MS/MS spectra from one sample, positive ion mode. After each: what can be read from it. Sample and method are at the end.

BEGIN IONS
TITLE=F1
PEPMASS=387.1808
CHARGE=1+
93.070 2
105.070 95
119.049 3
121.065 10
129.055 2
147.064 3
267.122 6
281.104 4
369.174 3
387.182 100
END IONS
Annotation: C22H27O6+; most likely C22H26O6 as [M+H]+. No structure assigned. Retention 0.5 min.
Structure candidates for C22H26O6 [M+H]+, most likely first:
- Cc1ccc(C2OC3COC(c4ccc(C)cc4)OC3C(C(O)CO)O2)cc1 (51%)
- Cc1ccc(C2OCC(C3OC(c4ccc(C)cc4)OC3C(O)CO)O2)cc1 (5%)
- Cc1ccc(C2OCC(C(O)C(O)C3COC(c4ccc(C)cc4)O3)O2)cc1 (4%)
- not listed (40%)
Peaks:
- 105.070 C8H9+
- 121.065 C8H9O+
- 267.122 C14H19O5+
- 387.182 precursor

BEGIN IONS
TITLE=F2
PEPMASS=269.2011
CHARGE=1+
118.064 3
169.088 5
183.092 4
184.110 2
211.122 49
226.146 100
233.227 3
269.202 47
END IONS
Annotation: C18H25N2+; most likely C18H24N2 as [M+H]+. No structure assigned. Retention 1.0 min.
Structure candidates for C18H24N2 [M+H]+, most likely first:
- 4-N-phenyl-1-N,4-N-di(propan-2-yl)benzene-1,4-diamine, CC(C)Nc1ccc(N(c2ccccc2)C(C)C)cc1 (22%)
- N-propan-2-yl-4-[4-(propan-2-ylamino)phenyl]aniline, CC(C)Nc1ccc(-c2ccc(NC(C)C)cc2)cc1 (3%)
- not listed (75%)
Peaks:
- 183.092 C12H11N2+ (loss of C6H14)
- 211.122 C14H15N2+ (loss of C4H10)
- 226.146 C15H18N2+•
- 269.202 precursor

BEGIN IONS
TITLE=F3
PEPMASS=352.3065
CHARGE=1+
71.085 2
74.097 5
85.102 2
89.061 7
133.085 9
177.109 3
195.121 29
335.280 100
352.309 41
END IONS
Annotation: C18H42NO5+; most likely C18H38O5 as [M+NH4]+. No structure assigned. Retention 1.2 min.
Structure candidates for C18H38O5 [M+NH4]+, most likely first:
- 2-[2-[2-(2-decoxyethoxy)ethoxy]ethoxy]ethanol, CCCCCCCCCCOCCOCCOCCOCCO (49%)
- 2-[2-[2-[2-(8-methylnonoxy)ethoxy]ethoxy]ethoxy]ethanol, CC(C)CCCCCCCOCCOCCOCCOCCO (4%)
- not listed (47%)
Peaks:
- 195.121 C8H19O5+
- 335.280 C18H39O5+ (loss of NH3)
- 352.309 precursor

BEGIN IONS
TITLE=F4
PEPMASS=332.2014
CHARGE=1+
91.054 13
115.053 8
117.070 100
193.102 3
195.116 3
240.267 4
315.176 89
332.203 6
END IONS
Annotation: Ion formula probably C23H26NO+. Retention 1.5 min.
Peaks:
- 91.054 C7H7+
- 115.053 C9H7+
- 117.070 C9H9+
- 315.176 C23H23O+ (loss of NH3)
- 332.203 precursor

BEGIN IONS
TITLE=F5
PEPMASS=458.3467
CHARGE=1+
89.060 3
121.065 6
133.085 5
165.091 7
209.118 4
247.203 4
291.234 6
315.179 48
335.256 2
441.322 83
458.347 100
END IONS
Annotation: C25H48NO6+; most likely C25H44O6 as [M+NH4]+. No structure assigned. Retention 1.5 min.
Structure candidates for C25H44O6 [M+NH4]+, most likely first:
- CCCCCCC(C)(C)c1ccc(OCCOCCOCCOCCOCCO)cc1 (50%)
- CCCCCCCCCc1ccc(OCCOCCOCCOCCOCCO)cc1 (6%)
- CCC(C)CCC(CC)c1ccc(OCCOCCOCCOCCOCCO)cc1 (4%)
- CCCCCC(C)(CC)c1ccc(OCCOCCOCCOCCOCCO)cc1 (4%)
- not listed (36%)
Peaks:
- 121.065 C8H9O+
- 165.091 C10H13O2+
- 209.118 C12H17O3+
- 315.179 C16H27O6+
- 441.322 C25H45O6+ (loss of NH3)
- 458.347 precursor

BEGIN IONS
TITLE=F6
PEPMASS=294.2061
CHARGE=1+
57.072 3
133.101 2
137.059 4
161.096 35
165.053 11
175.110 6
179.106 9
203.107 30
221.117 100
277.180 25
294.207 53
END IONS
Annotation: Ion formula C17H28NO3+; adduct and structure open. Retention 0.9 min.
Peaks:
- 161.096 C11H13O+
- 165.053 C9H9O3+
- 179.106 C11H15O2+
- 221.117 C13H17O3+ (loss of C4H11N)
- 277.180 C17H25O3+ (loss of NH3)
- 294.207 precursor

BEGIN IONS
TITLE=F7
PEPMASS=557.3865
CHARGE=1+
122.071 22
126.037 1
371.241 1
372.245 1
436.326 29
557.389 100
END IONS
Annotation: C32H53N4O2S+; most likely C32H53N4O2S as [M]+. No structure assigned. Likely class: Diazines. Retention 2.7 min.
Structure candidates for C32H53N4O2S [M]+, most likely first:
- CCCCCCCCC=CCCCCCCCCCC(=O)OCCc1sc[n+](Cc2cnc(C)nc2N)c1C (in silico) (12%)
- CCCCCCCCC=CCCCCCCCCCC(=O)Nc1nc(C)ncc1C[n+]1csc(CCO)c1C (in silico) (8%)
- not listed (80%)
Peaks:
- 122.071 C6H8N3+
- 436.326 C26H46NO2S+
- 557.389 precursor

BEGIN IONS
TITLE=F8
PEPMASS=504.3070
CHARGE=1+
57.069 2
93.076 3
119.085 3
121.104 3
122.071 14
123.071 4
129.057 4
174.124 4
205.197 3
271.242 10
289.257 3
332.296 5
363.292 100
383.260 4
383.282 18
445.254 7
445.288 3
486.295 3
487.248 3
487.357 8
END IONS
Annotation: [M+H]+ of LPE 20:3, C25H46NO7P (rule-based lipid annotation). Retention 1.7 min.
Peaks:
- 271.242 C20H31+
- 332.296 C22H38NO+

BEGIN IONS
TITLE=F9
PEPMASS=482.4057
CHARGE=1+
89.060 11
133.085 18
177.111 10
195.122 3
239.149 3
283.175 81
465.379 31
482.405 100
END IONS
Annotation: C25H56NO7+; most likely C25H52O7 as [M+NH4]+. No structure assigned. Likely class: Organooxygen compounds. Retention 2.0 min.
Structure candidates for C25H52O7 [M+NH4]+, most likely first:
- CCCCCCCCCCCCCOCCOCCOCCOCCOCCOCCO (22%)
- CCCCCCCCCCCC(C)OCCOCCOCCOCCOCCOCCO (in silico) (10%)
- not listed (68%)
Peaks:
- 283.175 C12H27O7+
- 465.379 C25H53O7+ (loss of NH3)
- 482.405 precursor

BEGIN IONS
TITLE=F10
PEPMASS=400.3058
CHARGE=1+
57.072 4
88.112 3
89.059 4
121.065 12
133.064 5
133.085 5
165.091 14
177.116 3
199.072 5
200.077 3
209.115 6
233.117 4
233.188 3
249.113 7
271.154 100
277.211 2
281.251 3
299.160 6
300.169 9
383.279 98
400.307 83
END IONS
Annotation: Ion formula C22H42NO5+; adduct and structure open. Likely class: Benzene and substituted derivatives. Retention 1.2 min.
Peaks:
- 121.065 C8H9O+
- 133.064 C9H9O+
- 165.091 C10H13O2+
- 271.154 C14H23O5+
- 383.279 C22H39O5+ (loss of NH3)
- 400.307 precursor

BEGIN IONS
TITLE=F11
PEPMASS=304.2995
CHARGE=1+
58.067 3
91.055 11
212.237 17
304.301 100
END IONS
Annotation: Benzododecinium, CCCCCCCCCCCC[N+](C)(C)Cc1ccccc1 or a close isomer (C21H38N, [M]+). Retention 0.9 min.
Structure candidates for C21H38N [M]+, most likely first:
- Benzododecinium, CCCCCCCCCCCC[N+](C)(C)Cc1ccccc1 (95%)
- not listed (5%)
Peaks:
- 91.055 C7H7+
- 212.237 C14H30N+ (loss of C7H8)
- 304.301 precursor

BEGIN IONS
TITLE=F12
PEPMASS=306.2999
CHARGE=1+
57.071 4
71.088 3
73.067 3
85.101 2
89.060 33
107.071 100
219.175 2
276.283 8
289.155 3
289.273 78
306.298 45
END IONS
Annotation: C17H40NO3+; most likely C17H36O3 as [M+NH4]+. No structure assigned. Retention 2.3 min.
Structure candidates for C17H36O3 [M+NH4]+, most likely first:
- 2-(2-tridecoxyethoxy)ethanol, CCCCCCCCCCCCCOCCOCCO (44%)
- 2-[2-(11-methyldodecoxy)ethoxy]ethanol, CC(C)CCCCCCCCCCOCCOCCO (3%)
- not listed (53%)
Peaks:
- 107.071 C4H11O3+
- 289.273 C17H37O3+ (loss of NH3)
- 306.298 precursor

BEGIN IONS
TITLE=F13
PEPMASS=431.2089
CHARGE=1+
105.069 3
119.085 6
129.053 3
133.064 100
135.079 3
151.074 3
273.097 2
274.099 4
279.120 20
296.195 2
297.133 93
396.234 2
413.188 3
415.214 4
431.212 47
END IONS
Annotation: C24H31O7+; most likely C24H30O7 as [M+H]+. No structure assigned. Retention 0.5 min.
Peaks:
- 119.085 C9H11+
- 133.064 C9H9O+
- 297.133 C15H21O6+

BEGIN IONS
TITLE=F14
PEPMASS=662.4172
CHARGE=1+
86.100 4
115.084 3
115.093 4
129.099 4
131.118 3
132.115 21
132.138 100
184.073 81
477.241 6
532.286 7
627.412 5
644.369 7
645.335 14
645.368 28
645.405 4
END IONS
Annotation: Level 4: C37H61NO7P+. Retention 2.2 min.
Peaks:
- 132.138 C7H18NO+
- 184.073 C5H15NO4P+
- 477.241 C26H38O6P+

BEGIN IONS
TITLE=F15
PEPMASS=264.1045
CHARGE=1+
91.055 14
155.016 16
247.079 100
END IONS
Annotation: Ion formula C14H18NO2S+; adduct and structure open. Retention 0.6 min.
Peaks:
- 91.055 C7H7+
- 155.016 C7H7O2S+
- 247.079 C14H15O2S+ (loss of NH3)

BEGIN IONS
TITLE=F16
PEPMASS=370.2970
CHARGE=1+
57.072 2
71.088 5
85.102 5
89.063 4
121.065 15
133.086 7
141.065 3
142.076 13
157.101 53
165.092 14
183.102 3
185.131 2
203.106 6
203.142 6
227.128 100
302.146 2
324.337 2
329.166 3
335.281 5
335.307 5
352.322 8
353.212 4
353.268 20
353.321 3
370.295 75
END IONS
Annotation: C21H40NO4+; most likely C21H36O4 as [M+NH4]+. No structure assigned. Retention 1.6 min.
Structure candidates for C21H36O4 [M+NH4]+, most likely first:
- CCCCCCC(C)(C)c1ccc(OCCOCCOCCO)cc1 (38%)
- not listed (62%)
Peaks:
- 121.065 C8H9O+
- 157.101 C12H13+
- 165.092 C10H13O2+
- 203.106 C13H15O2+
- 203.142 C14H19O+
- 227.128 C12H19O4+
- 353.268 C21H37O4+ (loss of NH3)
- 370.295 precursor

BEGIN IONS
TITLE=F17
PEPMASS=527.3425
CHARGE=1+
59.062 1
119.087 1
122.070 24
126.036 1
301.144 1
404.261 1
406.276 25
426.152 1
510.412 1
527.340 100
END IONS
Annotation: C30H47N4O2S+; most likely C30H47N4O2S as [M]+. No structure assigned. Retention 1.5 min.
Structure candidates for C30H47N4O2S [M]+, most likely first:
- CCCCCC=CCC=CCCCCCCCC(=O)OCCc1sc[n+](Cc2cnc(C)nc2N)c1C (in silico) (13%)
- CCCCCC=CCC=CCCCCCCCC(=O)Nc1nc(C)ncc1C[n+]1csc(CCO)c1C (in silico) (6%)
- not listed (81%)
Peaks:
- 122.070 C6H8N3+
- 527.340 precursor

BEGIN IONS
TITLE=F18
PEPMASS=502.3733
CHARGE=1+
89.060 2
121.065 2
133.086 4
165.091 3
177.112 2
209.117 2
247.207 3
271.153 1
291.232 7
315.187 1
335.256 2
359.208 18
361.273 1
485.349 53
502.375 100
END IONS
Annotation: C27H52NO7+; most likely C27H48O7 as [M+NH4]+. No structure assigned. Retention 1.5 min.
Structure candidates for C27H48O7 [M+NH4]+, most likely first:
- CCCCCCC(C)(C)c1ccc(OCCOCCOCCOCCOCCOCCO)cc1 (13%)
- CCCCCCCCCc1ccc(OCCOCCOCCOCCOCCOCCO)cc1 (12%)
- not listed (75%)
Peaks:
- 165.091 C10H13O2+
- 209.117 C12H17O3+
- 359.208 C18H31O7+
- 485.349 C27H49O7+ (loss of NH3)
- 502.375 precursor

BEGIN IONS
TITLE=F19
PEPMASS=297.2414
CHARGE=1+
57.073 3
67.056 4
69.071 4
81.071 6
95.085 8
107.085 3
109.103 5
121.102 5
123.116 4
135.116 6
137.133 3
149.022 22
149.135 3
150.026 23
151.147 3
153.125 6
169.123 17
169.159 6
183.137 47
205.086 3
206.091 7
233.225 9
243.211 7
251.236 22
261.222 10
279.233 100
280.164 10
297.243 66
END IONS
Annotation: C18H33O3+; most likely C18H32O3 as [M+H]+. No structure assigned. Retention 0.9 min.
Peaks:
- 95.085 C7H11+
- 121.102 C9H13+
- 135.116 C10H15+
- 169.123 C10H17O2+
- 169.159 C11H21O+
- 183.137 C11H19O2+
- 233.225 C17H29+ (loss of CH2O2 + H2O)
- 243.211 C18H27+ (loss of 3 H2O)
- 251.236 C17H31O+ (loss of CH2O2)
- 261.222 C18H29O+ (loss of 2 H2O)
- 279.233 C18H31O2+ (loss of H2O)
- 297.243 precursor

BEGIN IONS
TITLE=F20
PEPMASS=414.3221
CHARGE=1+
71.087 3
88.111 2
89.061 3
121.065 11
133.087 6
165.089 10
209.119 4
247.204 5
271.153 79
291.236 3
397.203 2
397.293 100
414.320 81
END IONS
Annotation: C23H44NO5+; most likely C23H40O5 as [M+NH4]+. No structure assigned. Retention 1.6 min.
Structure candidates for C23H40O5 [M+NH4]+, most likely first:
- CCCCCCC(C)(C)c1ccc(OCCOCCOCCOCCO)cc1 (30%)
- not listed (70%)
Peaks:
- 121.065 C8H9O+
- 271.153 C14H23O5+
- 397.293 C23H41O5+ (loss of NH3)
- 414.320 precursor

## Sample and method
Source: Homo sapiens
Strain: HuH-7 Lok
Medium: delipidated serum DMEM
Time: 24 h
Method: positive mode QTOF lipidomics
Material: cultured hepatoma cells
Treatment: oleic acid 200 uM
Genotype: empty vector control
Study: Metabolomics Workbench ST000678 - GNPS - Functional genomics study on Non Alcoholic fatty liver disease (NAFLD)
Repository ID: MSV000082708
